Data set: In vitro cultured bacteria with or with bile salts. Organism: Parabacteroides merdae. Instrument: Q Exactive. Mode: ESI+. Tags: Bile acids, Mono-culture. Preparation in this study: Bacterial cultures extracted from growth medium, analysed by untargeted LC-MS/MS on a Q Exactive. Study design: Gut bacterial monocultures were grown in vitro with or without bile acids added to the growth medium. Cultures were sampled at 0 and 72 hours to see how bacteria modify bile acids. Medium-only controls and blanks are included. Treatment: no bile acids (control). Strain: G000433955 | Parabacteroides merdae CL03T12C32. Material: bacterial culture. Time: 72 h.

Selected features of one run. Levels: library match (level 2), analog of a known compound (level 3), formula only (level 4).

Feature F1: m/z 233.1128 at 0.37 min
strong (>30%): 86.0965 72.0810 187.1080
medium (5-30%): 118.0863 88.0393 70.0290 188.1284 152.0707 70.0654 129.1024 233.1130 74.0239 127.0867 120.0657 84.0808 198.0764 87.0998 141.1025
C9H17N2O5+; most likely C9H16N2O5 as [M+H]+. No structure assigned. Class: Carboxylic acids and derivatives.
Annotated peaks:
233.1130 precursor
198.0764 C9H12NO4+ (H2O + NH3 lost)
187.1080 C8H15N2O3+ (CH2O2 lost)
152.0707 C8H10NO2+ (CH7NO3 lost)
141.1025 C7H13N2O+ (C2H4O4 lost)
129.1024 C6H13N2O+
127.0867 C6H11N2O+
120.0657 C4H10NO3+
118.0863 C5H12NO2+
88.0393 C3H6NO2+
86.0965 C5H12N+
84.0808 C5H10N+
74.0239 C2H4NO2+
72.0810 C4H10N+
70.0654 C4H8N+
70.0290 C3H4NO+
Possible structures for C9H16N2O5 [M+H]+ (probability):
Aspartyl-Valine, CC(C)C(NC(=O)C(N)CC(=O)O)C(=O)O: 0.18
something else: 0.82

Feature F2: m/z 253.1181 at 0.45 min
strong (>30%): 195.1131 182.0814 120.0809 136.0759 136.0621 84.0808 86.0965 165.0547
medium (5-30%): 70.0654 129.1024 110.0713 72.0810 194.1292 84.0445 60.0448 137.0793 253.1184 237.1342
C12H17N2O4+; most likely C12H16N2O4 as [M+H]+. No structure assigned. Class: Carboxylic acids and derivatives.
Annotated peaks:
253.1184 precursor
195.1131 C10H15N2O2+ (C2H2O2 lost)
182.0814 C9H12NO3+ (C3H5NO lost)
165.0547 C9H9O3+ (C3H8N2O lost)
136.0759 C8H10NO+
129.1024 C6H13N2O+
120.0809 C8H10N+
86.0965 C5H12N+
84.0808 C5H10N+
84.0445 C4H6NO+
72.0810 C4H10N+
70.0654 C4H8N+
60.0448 C2H6NO+
Possible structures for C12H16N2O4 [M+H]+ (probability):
CC(N)C(=O)NC(Cc1ccc(O)cc1)C(=O)O: 0.48
H-Beta-Ala-Tyr-OH, NCCC(=O)NC(Cc1ccc(O)cc1)C(=O)O: 0.04
CNCC(=O)NC(Cc1ccc(O)cc1)C(=O)O: 0.04
something else: 0.44

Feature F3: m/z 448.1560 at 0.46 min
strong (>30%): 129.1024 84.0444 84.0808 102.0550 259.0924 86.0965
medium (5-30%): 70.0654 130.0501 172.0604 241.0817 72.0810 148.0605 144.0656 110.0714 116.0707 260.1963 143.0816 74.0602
C17H26N3O11+; most likely C17H25N3O11 as [M+H]+. No structure assigned.
Annotated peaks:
259.0924 C10H15N2O6+
241.0817 C10H13N2O5+
172.0604 C7H10NO4+
148.0605 C5H10NO4+
144.0656 C6H10NO3+
143.0816 C6H11N2O2+
130.0501 C5H8NO3+
129.1024 C6H13N2O+
116.0707 C5H10NO2+
110.0714 C5H8N3+
102.0550 C4H8NO2+
86.0965 C5H12N+
84.0808 C5H10N+
84.0444 C4H6NO+
74.0602 C3H8NO+
72.0810 C4H10N+
70.0654 C4H8N+
Possible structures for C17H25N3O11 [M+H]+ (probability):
CC(=O)NC(CCC(=O)O)C(=O)NC(CCC(=O)O)C(=O)NC(CCC(=O)O)C(=O)O (in silico): 0.13
something else: 0.87

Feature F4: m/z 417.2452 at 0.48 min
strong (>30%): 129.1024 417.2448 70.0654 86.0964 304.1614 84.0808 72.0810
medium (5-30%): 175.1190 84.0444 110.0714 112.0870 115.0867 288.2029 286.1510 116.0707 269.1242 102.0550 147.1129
C17H33N6O6+; most likely C17H32N6O6 as [M+H]+. No structure assigned.
Annotated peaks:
417.2448 precursor
304.1614 C11H22N5O5+
288.2029 C12H26N5O3+
286.1510 C11H20N5O4+
269.1242 C11H17N4O4+
175.1190 C6H15N4O2+
147.1129 C6H15N2O2+
129.1024 C6H13N2O+
116.0707 C5H10NO2+
115.0867 C5H11N2O+
112.0870 C5H10N3+
110.0714 C5H8N3+
102.0550 C4H8NO2+
86.0964 C5H12N+
84.0808 C5H10N+
84.0444 C4H6NO+
72.0810 C4H10N+
70.0654 C4H8N+

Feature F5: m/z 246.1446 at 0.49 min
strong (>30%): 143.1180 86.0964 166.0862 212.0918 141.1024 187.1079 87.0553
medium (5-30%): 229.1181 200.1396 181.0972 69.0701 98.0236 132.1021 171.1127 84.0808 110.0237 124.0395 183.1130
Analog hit: aspartylleucine | CC(C)CC(NC(=O)C(N)CC(=O)O)C(=O)O | [M+H]+ | delta -0.9840 | +HN -O. (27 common, 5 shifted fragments) Ion C10H20N3O4+, neutral C10H19N3O4. Treat the relationship as a lead only.
Annotated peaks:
229.1181 C10H17N2O4+ (NH3 lost)
200.1396 C9H18N3O2+ (CH2O2 lost)
187.1079 C8H15N2O3+ (C2H5NO lost)
183.1130 C9H15N2O2+ (CH5NO2 lost)
166.0862 C9H12NO2+ (CH8N2O2 lost)
143.1180 C7H15N2O+
141.1024 C7H13N2O+
132.1021 C6H14NO2+
124.0395 C6H6NO2+
110.0237 C5H4NO2+
98.0236 C4H4NO2+
87.0553 C3H7N2O+
86.0964 C5H12N+
84.0808 C5H10N+
69.0701 C5H9+

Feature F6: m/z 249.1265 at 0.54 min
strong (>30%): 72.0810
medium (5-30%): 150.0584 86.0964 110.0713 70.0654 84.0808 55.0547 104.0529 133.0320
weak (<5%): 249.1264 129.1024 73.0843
Level 2: C10H20N2O3S | [M+H]+ | CSCCC(NC(=O)C(N)C(C)C)C(=O)O.
Annotated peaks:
249.1264 precursor
150.0584 C5H12NO2S+ (C5H9NO lost)
133.0320 C5H9O2S+
104.0529 C4H10NS+
86.0964 C5H12N+
84.0808 C5H10N+
72.0810 C4H10N+ valine immonium
70.0654 C4H8N+
55.0547 C4H7+

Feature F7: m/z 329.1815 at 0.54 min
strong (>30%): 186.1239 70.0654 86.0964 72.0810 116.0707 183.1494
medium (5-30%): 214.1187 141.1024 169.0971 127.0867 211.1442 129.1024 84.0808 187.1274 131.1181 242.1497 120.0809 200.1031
C14H25N4O5+; most likely C14H24N4O5 as [M+H]+. No structure assigned.
Annotated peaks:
242.1497 C11H20N3O3+ (C3H5NO2 lost)
214.1187 C9H16N3O3+
211.1442 C11H19N2O2+
200.1031 C8H14N3O3+
186.1239 C8H16N3O2+
183.1494 C10H19N2O+
169.0971 C8H13N2O2+
141.1024 C7H13N2O+
131.1181 C6H15N2O+
129.1024 C6H13N2O+
127.0867 C6H11N2O+
120.0809 C8H10N+
116.0707 C5H10NO2+
86.0964 C5H12N+
84.0808 C5H10N+
72.0810 C4H10N+
70.0654 C4H8N+
Possible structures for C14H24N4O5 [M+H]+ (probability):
Asn-Val-Pro, CC(C)C(NC(=O)C(N)CC(N)=O)C(=O)N1CCCC1C(=O)O: 0.14
something else: 0.86

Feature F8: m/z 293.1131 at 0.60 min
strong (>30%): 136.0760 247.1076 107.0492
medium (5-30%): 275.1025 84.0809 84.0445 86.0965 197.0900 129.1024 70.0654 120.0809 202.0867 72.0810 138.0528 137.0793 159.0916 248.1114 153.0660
C14H17N2O5+; most likely C14H16N2O5 as [M+H]+. No structure assigned. Class: Carboxylic acids and derivatives.
Annotated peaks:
275.1025 C14H15N2O4+ (H2O lost)
247.1076 C13H15N2O3+ (CH2O2 lost)
202.0867 C12H12NO2+ (C2H5NO3 lost)
159.0916 C10H11N2+
153.0660 C7H9N2O2+
136.0760 C8H10NO+
129.1024 C6H13N2O+
120.0809 C8H10N+
107.0492 C7H7O+
86.0965 C5H12N+
84.0809 C5H10N+
84.0445 C4H6NO+
72.0810 C4H10N+
70.0654 C4H8N+
Possible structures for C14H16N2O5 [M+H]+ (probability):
O=C(O)CCC1NC(=O)C(Cc2ccc(O)cc2)NC1=O (in silico): 0.14
something else: 0.86

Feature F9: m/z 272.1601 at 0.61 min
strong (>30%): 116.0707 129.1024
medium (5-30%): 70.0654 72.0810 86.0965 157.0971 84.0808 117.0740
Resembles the [M+H]+ spectrum of Valylproline (CC(C)C(N)C(=O)N1CCCC1C(=O)O, m/z 215.1390); the precursor differs by +C2H3NO. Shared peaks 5, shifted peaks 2. That gives C12H21N3O4 ([M+H]+). Treat the relationship as a lead only.
Annotated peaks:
129.1024 C6H13N2O+
116.0707 C5H10NO2+
86.0965 C5H12N+
84.0808 C5H10N+
72.0810 C4H10N+
70.0654 C4H8N+

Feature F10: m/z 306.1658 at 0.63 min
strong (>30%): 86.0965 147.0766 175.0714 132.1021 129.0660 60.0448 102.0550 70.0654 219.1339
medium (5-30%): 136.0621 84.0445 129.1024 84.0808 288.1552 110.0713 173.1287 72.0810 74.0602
C12H24N3O6+; most likely C12H23N3O6 as [M+H]+. No structure assigned.
Annotated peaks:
288.1552 C12H22N3O5+ (H2O lost)
219.1339 C9H19N2O4+ (C3H5NO2 lost)
175.0714 C6H11N2O4+
173.1287 C8H17N2O2+
147.0766 C5H11N2O3+
132.1021 C6H14NO2+
129.1024 C6H13N2O+
129.0660 C5H9N2O2+
110.0713 C5H8N3+
102.0550 C4H8NO2+
86.0965 C5H12N+
84.0808 C5H10N+
84.0445 C4H6NO+
74.0602 C3H8NO+
72.0810 C4H10N+
70.0654 C4H8N+
60.0448 C2H6NO+
Possible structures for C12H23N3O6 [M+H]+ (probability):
Ser-Ser-Leu, CC(C)CC(NC(=O)C(CO)NC(=O)C(N)CO)C(=O)O: 0.49
Ser-Ser-Ile, CCC(C)C(NC(=O)C(CO)NC(=O)C(N)CO)C(=O)O: 0.10
something else: 0.41

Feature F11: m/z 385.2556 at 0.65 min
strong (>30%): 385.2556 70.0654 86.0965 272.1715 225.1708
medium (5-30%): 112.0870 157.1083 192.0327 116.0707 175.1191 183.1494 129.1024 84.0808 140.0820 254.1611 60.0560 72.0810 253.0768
C17H33N6O4+; most likely C17H32N6O4 as [M+H]+. No structure assigned.
Annotated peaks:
385.2556 precursor
272.1715 C11H22N5O3+
254.1611 C11H20N5O2+
225.1708 C11H21N4O+
183.1494 C10H19N2O+
175.1191 C6H15N4O2+
157.1083 C6H13N4O+
140.0820 C6H10N3O+
129.1024 C6H13N2O+
116.0707 C5H10NO2+
112.0870 C5H10N3+
86.0965 C5H12N+
84.0808 C5H10N+
72.0810 C4H10N+
70.0654 C4H8N+

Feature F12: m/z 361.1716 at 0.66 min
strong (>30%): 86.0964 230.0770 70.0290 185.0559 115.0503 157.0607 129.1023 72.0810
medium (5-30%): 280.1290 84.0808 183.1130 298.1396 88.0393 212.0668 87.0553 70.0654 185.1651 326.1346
C14H25N4O7+; most likely C14H24N4O7 as [M+H]+. No structure assigned.
Annotated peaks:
326.1346 C14H20N3O6+ (H2O + NH3 lost)
298.1396 C13H20N3O5+ (CH5NO2 lost)
280.1290 C13H18N3O4+ (CH7NO3 lost)
230.0770 C8H12N3O5+
212.0668 C8H10N3O4+
185.1651 C10H21N2O+
185.0559 C7H9N2O4+
183.1130 C9H15N2O2+
157.0607 C6H9N2O3+
129.1023 C6H13N2O+
115.0503 C4H7N2O2+
88.0393 C3H6NO2+
87.0553 C3H7N2O+
86.0964 C5H12N+
84.0808 C5H10N+
72.0810 C4H10N+
70.0654 C4H8N+
70.0290 C3H4NO+

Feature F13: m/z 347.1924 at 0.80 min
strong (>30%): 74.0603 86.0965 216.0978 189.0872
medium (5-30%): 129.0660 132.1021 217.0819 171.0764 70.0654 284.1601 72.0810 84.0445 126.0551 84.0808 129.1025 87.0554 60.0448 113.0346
C14H27N4O6+; most likely C14H26N4O6 as [M+H]+. No structure assigned.
Annotated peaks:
284.1601 C13H22N3O4+ (CH5NO2 lost)
217.0819 C8H13N2O5+
216.0978 C8H14N3O4+
189.0872 C7H13N2O4+
171.0764 C7H11N2O3+
132.1021 C6H14NO2+
129.1025 C6H13N2O+
129.0660 C5H9N2O2+
126.0551 C6H8NO2+
113.0346 C4H5N2O2+
87.0554 C3H7N2O+
86.0965 C5H12N+
84.0808 C5H10N+
84.0445 C4H6NO+
74.0603 C3H8NO+
72.0810 C4H10N+
70.0654 C4H8N+
60.0448 C2H6NO+

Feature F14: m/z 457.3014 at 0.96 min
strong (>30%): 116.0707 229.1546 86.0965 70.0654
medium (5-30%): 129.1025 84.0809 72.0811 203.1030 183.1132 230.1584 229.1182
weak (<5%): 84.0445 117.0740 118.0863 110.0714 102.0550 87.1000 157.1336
The ion is C22H41N4O6+.
Annotated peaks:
229.1546 C11H21N2O3+
229.1182 C10H17N2O4+
203.1030 C8H15N2O4+
183.1132 C9H15N2O2+
129.1025 C6H13N2O+
118.0863 C5H12NO2+
116.0707 C5H10NO2+
86.0965 C5H12N+
84.0809 C5H10N+
84.0445 C4H6NO+
72.0811 C4H10N+
70.0654 C4H8N+

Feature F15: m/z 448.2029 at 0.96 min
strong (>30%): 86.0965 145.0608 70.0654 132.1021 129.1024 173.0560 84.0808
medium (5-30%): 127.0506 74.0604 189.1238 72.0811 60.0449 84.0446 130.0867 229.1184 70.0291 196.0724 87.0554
C17H30N5O9+; most likely C17H29N5O9 as [M+H]+. No structure assigned. Class: Polypeptides.
Annotated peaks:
229.1184 C10H17N2O4+
196.0724 C8H10N3O3+
189.1238 C8H17N2O3+
173.0560 C6H9N2O4+
145.0608 C5H9N2O3+
132.1021 C6H14NO2+
130.0867 C6H12NO2+
129.1024 C6H13N2O+
127.0506 C5H7N2O2+
87.0554 C3H7N2O+
86.0965 C5H12N+
84.0808 C5H10N+
84.0446 C4H6NO+
74.0604 C3H8NO+
72.0811 C4H10N+
70.0654 C4H8N+
70.0291 C3H4NO+
60.0449 C2H6NO+

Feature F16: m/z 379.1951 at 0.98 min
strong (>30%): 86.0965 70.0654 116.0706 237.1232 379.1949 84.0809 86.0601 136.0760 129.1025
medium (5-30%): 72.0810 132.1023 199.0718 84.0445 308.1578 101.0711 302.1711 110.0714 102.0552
C16H28N4NaO5+; most likely C16H28N4O5 as [M+Na]+. No structure assigned. Another ion of the same compound would help confirm this.
Annotated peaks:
379.1949 precursor
308.1578 C13H23N3NaO4+ (C3H5NO lost)
302.1711 C13H24N3O5+ (C3H4NNa lost)
237.1232 C12H17N2O3+
199.0718 C8H11N2O4+
136.0760 C8H10NO+
132.1023 C6H14NO2+
129.1025 C6H13N2O+
116.0706 C5H10NO2+
110.0714 C5H8N3+
102.0552 C4H8NO2+
101.0711 C4H9N2O+
86.0965 C5H12N+
86.0601 C4H8NO+
84.0809 C5H10N+
84.0445 C4H6NO+
72.0810 C4H10N+
70.0654 C4H8N+

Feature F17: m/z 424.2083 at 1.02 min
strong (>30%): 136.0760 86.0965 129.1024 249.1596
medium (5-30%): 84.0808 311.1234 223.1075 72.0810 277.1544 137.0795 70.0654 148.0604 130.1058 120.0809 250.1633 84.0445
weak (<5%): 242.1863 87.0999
C20H30N3O7+; most likely C20H29N3O7 as [M+H]+. No structure assigned. Class: Polypeptides.
Annotated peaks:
311.1234 C14H19N2O6+
277.1544 C15H21N2O3+
249.1596 C14H21N2O2+
242.1863 C12H24N3O2+
223.1075 C11H15N2O3+
148.0604 C5H10NO4+
136.0760 C8H10NO+
129.1024 C6H13N2O+
120.0809 C8H10N+
86.0965 C5H12N+
84.0808 C5H10N+
84.0445 C4H6NO+
72.0810 C4H10N+
70.0654 C4H8N+
Possible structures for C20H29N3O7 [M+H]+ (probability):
Ile-Tyr-Glu, CCC(C)C(N)C(=O)NC(Cc1ccc(O)cc1)C(=O)NC(CCC(=O)O)C(=O)O: 0.43
Leu-Tyr-Glu, CC(C)CC(N)C(=O)NC(Cc1ccc(O)cc1)C(=O)NC(CCC(=O)O)C(=O)O: 0.07
something else: 0.50

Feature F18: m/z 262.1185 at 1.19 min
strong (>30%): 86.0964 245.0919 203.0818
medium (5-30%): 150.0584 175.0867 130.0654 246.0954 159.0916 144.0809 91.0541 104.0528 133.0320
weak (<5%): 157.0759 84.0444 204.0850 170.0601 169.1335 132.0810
The ion is C13H16N3O3+.
Annotated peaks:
245.0919 C13H13N2O3+ (NH3 lost)
203.0818 C11H11N2O2+ (C2H5NO lost)
175.0867 C10H11N2O+ (C3H5NO2 lost)
170.0601 C11H8NO+ (C2H8N2O2 lost)
159.0916 C10H11N2+
157.0759 C10H9N2+
144.0809 C10H10N+
130.0654 C9H8N+
91.0541 C7H7+
86.0964 C5H12N+
84.0444 C4H6NO+
Possible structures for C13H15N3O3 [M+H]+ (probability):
Trp-gly, NC(Cc1c[nH]c2ccccc12)C(=O)NCC(=O)O: 0.11
something else: 0.89

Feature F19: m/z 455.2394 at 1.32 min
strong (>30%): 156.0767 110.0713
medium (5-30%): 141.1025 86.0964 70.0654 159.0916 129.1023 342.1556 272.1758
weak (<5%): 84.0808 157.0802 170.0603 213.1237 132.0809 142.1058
C23H31N6O4+; most likely C23H30N6O4 as [M+H]+. No structure assigned. Class: Polypeptides.
Annotated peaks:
342.1556 C17H20N5O3+
272.1758 C16H22N3O+
159.0916 C10H11N2+
156.0767 C6H10N3O2+
141.1025 C7H13N2O+
129.1023 C6H13N2O+
110.0713 C5H8N3+
86.0964 C5H12N+
84.0808 C5H10N+
70.0654 C4H8N+
Possible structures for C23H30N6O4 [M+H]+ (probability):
CCC(C)C(N)C(=O)NC(Cc1c[nH]c2ccccc12)C(=O)NC(Cc1cnc[nH]1)C(=O)O: 0.49
CC(C)CC(N)C(=O)NC(Cc1c[nH]c2ccccc12)C(=O)NC(Cc1cnc[nH]1)C(=O)O: 0.10
something else: 0.41

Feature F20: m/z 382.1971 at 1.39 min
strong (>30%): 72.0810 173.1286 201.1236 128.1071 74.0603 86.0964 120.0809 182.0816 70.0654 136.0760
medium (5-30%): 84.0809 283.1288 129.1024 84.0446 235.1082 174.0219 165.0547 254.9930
C18H28N3O6+; most likely C18H27N3O6 as [M+H]+. No structure assigned. Class: Polypeptides.
Annotated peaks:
283.1288 C13H19N2O5+ (C5H9NO lost)
235.1082 C12H15N2O3+
201.1236 C9H17N2O3+
182.0816 C9H12NO3+
173.1286 C8H17N2O2+
165.0547 C9H9O3+
136.0760 C8H10NO+
129.1024 C6H13N2O+
128.1071 C7H14NO+
120.0809 C8H10N+
86.0964 C5H12N+
84.0809 C5H10N+
84.0446 C4H6NO+
74.0603 C3H8NO+
72.0810 C4H10N+
70.0654 C4H8N+
Possible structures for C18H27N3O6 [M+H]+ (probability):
Val-Thr-Tyr, CC(C)C(N)C(=O)NC(C(=O)NC(Cc1ccc(O)cc1)C(=O)O)C(C)O: 0.52
Thr-Val-Tyr, CC(C)C(NC(=O)C(N)C(C)O)C(=O)NC(Cc1ccc(O)cc1)C(=O)O: 0.03
something else: 0.45
